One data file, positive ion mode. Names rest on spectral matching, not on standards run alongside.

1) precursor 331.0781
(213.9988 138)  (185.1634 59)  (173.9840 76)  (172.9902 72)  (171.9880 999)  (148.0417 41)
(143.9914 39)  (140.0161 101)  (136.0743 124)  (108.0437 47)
Likely formula C13H18N2O4S2 ([M+H]+, ion C13H19N2O4S2+). tR 3.0 min.
Peak assignments: 108.0437: C6H6NO+ | 140.0161: C6H6NOS+ | 148.0417: C5H10NO2S+ | 171.9880: C6H6NOS2+ | 213.9988: C8H8NO2S2+

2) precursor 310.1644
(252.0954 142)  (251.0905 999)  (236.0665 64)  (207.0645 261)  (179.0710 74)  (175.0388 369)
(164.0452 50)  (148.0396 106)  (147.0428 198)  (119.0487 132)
C16H24NO5, [M]+: Sinapine or an isomer (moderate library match). c1c(C=CC(=O)OCC[N+](C)(C)C)cc(OC)c(O)c1OC. tR 3.0 min.
Peak assignments: 119.0487: C8H7O+ | 147.0428: C9H7O2+ | 207.0645: C11H11O4+ | 251.0905: C13H15O5+ (C3H9N lost)

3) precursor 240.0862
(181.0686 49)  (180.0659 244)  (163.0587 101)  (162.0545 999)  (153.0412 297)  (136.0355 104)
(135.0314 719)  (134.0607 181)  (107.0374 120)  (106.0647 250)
Likely formula C11H13NO5 ([M+H]+, ion C11H14NO5+). tR 3.3 min.
Peak assignments: 106.0647: C7H8N+ | 135.0314: C7H5NO2+• | 153.0412: C7H7NO3+• | 162.0545: C9H8NO2+ (C2H6O3 lost) | 180.0659: C9H10NO3+ (C2H4O2 lost)

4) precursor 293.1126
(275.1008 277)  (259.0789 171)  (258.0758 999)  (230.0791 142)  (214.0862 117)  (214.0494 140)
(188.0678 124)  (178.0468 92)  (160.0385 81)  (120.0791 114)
Ion formula C14H17N2O5+; adduct and structure open. tR 3.3 min.
Peak assignments: 160.0385: C9H6NO2+ | 214.0494: C12H8NO3+ (C2H9NO2 lost) | 214.0862: C13H12NO2+ (CH5NO3 lost) | 258.0758: C14H12NO4+ (H2O + NH3 lost) | 275.1008: C14H15N2O4+ (H2O lost)

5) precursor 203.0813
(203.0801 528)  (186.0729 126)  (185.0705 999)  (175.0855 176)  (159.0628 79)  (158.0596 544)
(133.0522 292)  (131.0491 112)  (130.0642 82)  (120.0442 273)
Likely formula C11H10N2O2 ([M+H]+, ion C11H11N2O2+). tR 3.0 min.
Ranked candidates for C11H10N2O2 [M+H]+: spiro[1H-indole-3,3'-pyrrolidine]-2,2'-dione, O=C1NCCC12C(=O)Nc1ccccc12 (6%) | Vasicinone, O=c1c2ccccc2nc2n1CCC2O (5%) | other (89%)
Peak assignments: 120.0442: C7H6NO+ (C4H5NO lost) | 130.0642: C9H8N+ (C2H3NO2 lost) | 131.0491: C9H7O+ (C2H4N2O lost) | 133.0522: C8H7NO+• | 158.0596: C10H8NO+ (CH3NO lost) | 175.0855: C10H11N2O+ (CO lost) | 185.0705: C11H9N2O+ (H2O lost) | 203.0801: precursor

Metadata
The study covers: Homo sapiens, Rattus norvegicus
Mass spectrometer: maXis
Preparation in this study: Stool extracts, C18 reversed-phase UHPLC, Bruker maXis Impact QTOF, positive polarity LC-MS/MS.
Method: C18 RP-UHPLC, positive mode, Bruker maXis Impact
Material: stool
Title: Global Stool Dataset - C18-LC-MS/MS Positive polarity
